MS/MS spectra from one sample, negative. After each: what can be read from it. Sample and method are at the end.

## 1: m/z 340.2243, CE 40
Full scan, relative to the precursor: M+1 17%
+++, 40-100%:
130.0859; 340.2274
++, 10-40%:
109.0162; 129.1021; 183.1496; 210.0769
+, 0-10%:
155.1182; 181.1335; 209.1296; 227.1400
[M-H]- of C17H31N3O4. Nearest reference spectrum diprotin A, CCC(C)C(N)C(=O)N1CCCC1C(=O)NC(C(=O)O)C(C)CC; the fit is partial, so an isomer is as likely. Elutes at 3.9 min.
Peak formulas, by exact mass: 183.1496 = C10H19N2O-; 155.1182 = C8H15N2O-; 130.0859 = C6H12NO2-; 129.1021 = C6H13N2O-

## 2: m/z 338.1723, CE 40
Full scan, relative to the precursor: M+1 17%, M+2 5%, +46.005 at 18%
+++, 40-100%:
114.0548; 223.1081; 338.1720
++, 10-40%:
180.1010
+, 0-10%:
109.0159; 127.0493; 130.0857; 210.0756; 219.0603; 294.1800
Ion formula C16H24N3O5-; adduct and structure open. Confidence 1.00. Elutes at 3.9 min.
Peak formulas, by exact mass: 338.1720 = precursor; 294.1800 = C15H24N3O3-; 223.1081 = C11H15N2O3-; 180.1010 = C10H14NO2-; 130.0857 = C6H12NO2-; 127.0493 = C5H7N2O2-; 114.0548 = C5H8NO2-

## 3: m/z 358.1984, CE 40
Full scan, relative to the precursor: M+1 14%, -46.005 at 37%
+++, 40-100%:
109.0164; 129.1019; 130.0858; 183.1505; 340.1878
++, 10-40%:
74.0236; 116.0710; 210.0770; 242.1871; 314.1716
Ion formula C16H28N3O6-; adduct and structure open. Confidence 0.99. Elutes at 3.9 min.
Peak formulas, by exact mass: 314.1716 = C14H24N3O5-; 210.0770 = C10H12NO4-; 130.0858 = C6H12NO2-; 129.1019 = C6H13N2O-; 116.0710 = C5H10NO2-; 74.0236 = C2H4NO2-

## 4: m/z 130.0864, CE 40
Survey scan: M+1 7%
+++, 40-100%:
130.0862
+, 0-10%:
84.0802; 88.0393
Ion formula C6H12NO2-; adduct and structure open. Possibly formed in the source. Confidence 1.00. Elutes at 3.9 min.
Peak formulas, by exact mass: 130.0862 = precursor; 88.0393 = C3H6NO2-; 84.0802 = C5H10N-

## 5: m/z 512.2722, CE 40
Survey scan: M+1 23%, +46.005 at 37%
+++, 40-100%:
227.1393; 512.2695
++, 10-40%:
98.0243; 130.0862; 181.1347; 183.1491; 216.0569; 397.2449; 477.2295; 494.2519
C23H38N5O8-; most likely C23H39N5O8 as [M-H]-. No structure assigned. Confidence 0.97. Elutes at 3.9 min.
Peak formulas, by exact mass: 512.2695 = precursor; 477.2295 = C23H33N4O7-; 227.1393 = C11H19N2O3-; 183.1491 = C10H19N2O-; 130.0862 = C6H12NO2-; 98.0243 = C4H4NO2-

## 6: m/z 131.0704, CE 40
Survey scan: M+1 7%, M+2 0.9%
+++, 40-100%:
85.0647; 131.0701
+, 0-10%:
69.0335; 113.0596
Ion formula C6H11O3-; adduct and structure open. Class: Fatty Acyls. Confidence 1.00. Elutes at 3.9 min.
Peak formulas, by exact mass: 131.0701 = precursor; 85.0647 = C5H9O-; 69.0335 = C4H5O-

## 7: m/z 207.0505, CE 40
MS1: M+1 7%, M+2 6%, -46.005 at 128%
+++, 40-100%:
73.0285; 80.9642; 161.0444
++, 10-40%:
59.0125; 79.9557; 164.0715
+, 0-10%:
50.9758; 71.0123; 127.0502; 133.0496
Ion formula C7H11O7-; adduct and structure open. Confidence 0.99. Elutes at 3.9 min.
Peak formulas, by exact mass: 161.0444 = C6H9O5-; 133.0496 = C5H9O4-; 73.0285 = C3H5O2-; 71.0123 = C3H3O2-; 59.0125 = C2H3O2-

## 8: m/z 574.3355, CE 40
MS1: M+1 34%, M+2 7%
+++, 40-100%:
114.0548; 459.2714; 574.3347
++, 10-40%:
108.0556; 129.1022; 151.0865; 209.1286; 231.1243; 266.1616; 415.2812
Ion formula C28H44N7O6-; adduct and structure open. Confidence 0.99. Elutes at 3.9 min.
Peak formulas, by exact mass: 574.3347 = precursor; 209.1286 = C11H17N2O2-; 151.0865 = C8H11N2O-; 129.1022 = C6H13N2O-; 114.0548 = C5H8NO2-; 108.0556 = C5H6N3-

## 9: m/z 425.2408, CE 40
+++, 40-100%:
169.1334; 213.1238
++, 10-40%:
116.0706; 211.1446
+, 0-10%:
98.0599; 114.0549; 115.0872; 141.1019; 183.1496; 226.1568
C20H33N4O6-; most likely C20H34N4O6 as [M-H]-. No structure assigned. Confidence 0.96. Elutes at 3.9 min.
Peak formulas, by exact mass: 226.1568 = C16H20N-; 213.1238 = C10H17N2O3-; 211.1446 = C11H19N2O2-; 183.1496 = C10H19N2O-; 169.1334 = C9H17N2O-; 141.1019 = C7H13N2O-; 116.0706 = C5H10NO2-; 115.0872 = C5H11N2O-; 114.0549 = C5H8NO2-; 98.0599 = C5H8NO-

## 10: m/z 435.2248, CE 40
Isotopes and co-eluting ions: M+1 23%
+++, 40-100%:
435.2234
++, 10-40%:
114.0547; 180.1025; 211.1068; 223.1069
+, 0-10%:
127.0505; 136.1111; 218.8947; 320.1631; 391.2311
C21H31N4O6-; most likely C21H32N4O6 as [M-H]-. No structure assigned. Confidence 0.99. Elutes at 3.9 min.
Candidates for C21H32N4O6 [M-H]-, with the chance of each: 10% CC(C)CC(NC(=O)C1CCC(=O)N1)C(=O)N1CCCC1C(=O)N1CCCC1C(=O)O (in silico); 8% CCC(C)C(NC(=O)C1CCC(=O)N1)C(=O)N1CCCC1C(=O)N1CCCC1C(=O)O (in silico); 82% none of these
Peak formulas, by exact mass: 435.2234 = precursor; 391.2311 = C20H31N4O4-; 223.1069 = C11H15N2O3-; 211.1068 = C10H15N2O3-; 180.1025 = C10H14NO2-; 136.1111 = C9H14N-; 127.0505 = C5H7N2O2-; 114.0547 = C5H8NO2-

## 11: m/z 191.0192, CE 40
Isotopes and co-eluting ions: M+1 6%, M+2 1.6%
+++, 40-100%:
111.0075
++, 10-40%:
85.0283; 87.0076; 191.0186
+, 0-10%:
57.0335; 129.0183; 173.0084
Level 2: Citric acid | C6H8O7 | [M-H]- | O=C(O)CC(O)(CC(=O)O)C(=O)O. Elutes at 3.9 min.
Peak formulas, by exact mass: 191.0186 = precursor; 173.0084 = C6H5O6-; 129.0183 = C5H5O4-; 111.0075 = C5H3O3-; 87.0076 = C3H3O3-; 85.0283 = C4H5O2-; 57.0335 = C3H5O-

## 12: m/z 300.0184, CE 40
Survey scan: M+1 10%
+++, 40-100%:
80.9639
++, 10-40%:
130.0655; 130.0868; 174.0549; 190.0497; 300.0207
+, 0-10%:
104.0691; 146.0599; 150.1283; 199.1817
C11H10NO7S-; most likely C11H11NO7S as [M-H]-. No structure assigned. Confidence 0.91. Elutes at 3.9 min.
Peak formulas, by exact mass: 190.0497 = C10H8NO3-; 174.0549 = C10H8NO2-; 146.0599 = C9H8NO-; 130.0655 = C9H8N-; 80.9639 = HO3S-

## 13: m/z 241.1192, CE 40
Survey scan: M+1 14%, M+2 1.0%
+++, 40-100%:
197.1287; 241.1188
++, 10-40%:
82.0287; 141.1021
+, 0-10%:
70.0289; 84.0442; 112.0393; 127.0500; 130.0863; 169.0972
Ion formula C11H17N2O4-; adduct and structure open. Possibly formed in the source. Confidence 1.00. Elutes at 3.9 min.
Peak formulas, by exact mass: 241.1188 = precursor; 197.1287 = C10H17N2O2-; 169.0972 = C8H13N2O2-; 141.1021 = C7H13N2O-; 130.0863 = C6H12NO2-; 127.0500 = C5H7N2O2-; 112.0393 = C5H6NO2-; 82.0287 = C4H4NO-; 70.0289 = C3H4NO-

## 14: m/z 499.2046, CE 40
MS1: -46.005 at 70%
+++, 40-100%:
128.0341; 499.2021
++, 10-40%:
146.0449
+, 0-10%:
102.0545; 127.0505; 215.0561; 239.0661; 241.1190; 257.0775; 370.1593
Ion formula C21H31N4O10-; adduct and structure open. Confidence 0.95. Elutes at 3.9 min.
Peak formulas, by exact mass: 499.2021 = precursor; 370.1593 = C16H24N3O7-; 241.1190 = C11H17N2O4-; 239.0661 = C10H11N2O5-; 146.0449 = C5H8NO4-; 128.0341 = C5H6NO3-; 127.0505 = C5H7N2O2-; 102.0545 = C4H8NO2-

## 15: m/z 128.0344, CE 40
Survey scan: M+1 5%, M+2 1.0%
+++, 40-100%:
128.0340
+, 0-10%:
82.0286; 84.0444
Ion formula C5H6NO3-; adduct and structure open. Possibly formed in the source. Confidence 1.00. Elutes at 3.9 min.
Peak formulas, by exact mass: 128.0340 = precursor; 84.0444 = C4H6NO-; 82.0286 = C4H4NO-

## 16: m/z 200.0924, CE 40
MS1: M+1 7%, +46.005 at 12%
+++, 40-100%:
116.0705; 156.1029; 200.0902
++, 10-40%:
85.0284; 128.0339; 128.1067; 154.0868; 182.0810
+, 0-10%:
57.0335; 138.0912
Ion formula C9H14NO4-; adduct and structure open. Confidence 1.00. Elutes at 3.9 min.
Peak formulas, by exact mass: 200.0902 = precursor; 182.0810 = C9H12NO3-; 156.1029 = C8H14NO2-; 154.0868 = C8H12NO2-; 138.0912 = C8H12NO-; 128.1067 = C7H14NO-; 128.0339 = C5H6NO3-; 116.0705 = C5H10NO2-; 85.0284 = C4H5O2-; 57.0335 = C3H5O-

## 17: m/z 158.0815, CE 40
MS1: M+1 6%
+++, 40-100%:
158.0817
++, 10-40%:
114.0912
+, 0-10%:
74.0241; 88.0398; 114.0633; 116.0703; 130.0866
Ion formula C7H12NO3-; adduct and structure open. Confidence 1.00. Elutes at 3.9 min.
Peak formulas, by exact mass: 158.0817 = precursor; 130.0866 = C6H12NO2-; 116.0703 = C5H10NO2-; 114.0912 = C6H12NO-; 88.0398 = C3H6NO2-; 74.0241 = C2H4NO2-

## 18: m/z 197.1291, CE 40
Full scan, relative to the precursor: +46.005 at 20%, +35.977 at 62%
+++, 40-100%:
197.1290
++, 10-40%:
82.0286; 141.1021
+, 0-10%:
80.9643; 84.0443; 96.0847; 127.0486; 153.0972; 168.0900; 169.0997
Ion formula C10H17N2O2-; adduct and structure open. Possibly formed in the source. Confidence 1.00. Elutes at 3.9 min.
Peak formulas, by exact mass: 197.1290 = precursor; 141.1021 = C7H13N2O-; 84.0443 = C4H6NO-; 82.0286 = C4H4NO-

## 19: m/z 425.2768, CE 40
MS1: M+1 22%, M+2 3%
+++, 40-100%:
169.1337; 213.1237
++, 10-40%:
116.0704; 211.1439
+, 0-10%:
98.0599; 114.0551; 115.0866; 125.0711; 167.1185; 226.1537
C21H37N4O5-; most likely C21H38N4O5 as [M-H]-. No structure assigned. Confidence 0.96. Elutes at 3.9 min.
Candidates for C21H38N4O5 [M-H]-, with the chance of each: 10% CC(C)CC(NC(=O)C(N)C(C)C)C(=O)N1CCCC1C(=O)NC(C(=O)O)C(C)C; 9% CCC(C)C(NC(=O)C(N)C(C)C)C(=O)N1CCCC1C(=O)NC(C(=O)O)C(C)C (in silico); 81% none of these
Peak formulas, by exact mass: 226.1537 = C11H20N3O2-; 213.1237 = C10H17N2O3-; 211.1439 = C11H19N2O2-; 169.1337 = C9H17N2O-; 167.1185 = C9H15N2O-; 125.0711 = C6H9N2O-; 116.0704 = C5H10NO2-; 115.0866 = C5H11N2O-; 114.0551 = C5H8NO2-; 98.0599 = C5H8NO-

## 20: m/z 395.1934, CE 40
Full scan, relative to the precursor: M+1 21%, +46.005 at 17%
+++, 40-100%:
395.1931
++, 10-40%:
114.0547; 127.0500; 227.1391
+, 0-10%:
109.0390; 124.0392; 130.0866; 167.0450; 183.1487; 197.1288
Ion formula C18H27N4O6-; adduct and structure open. Confidence 1.00. Elutes at 3.9 min.
Peak formulas, by exact mass: 395.1931 = precursor; 227.1391 = C11H19N2O3-; 197.1288 = C10H17N2O2-; 183.1487 = C10H19N2O-; 167.0450 = C7H7N2O3-; 130.0866 = C6H12NO2-; 127.0500 = C5H7N2O2-; 124.0392 = C6H6NO2-; 114.0547 = C5H8NO2-; 109.0390 = C5H5N2O-
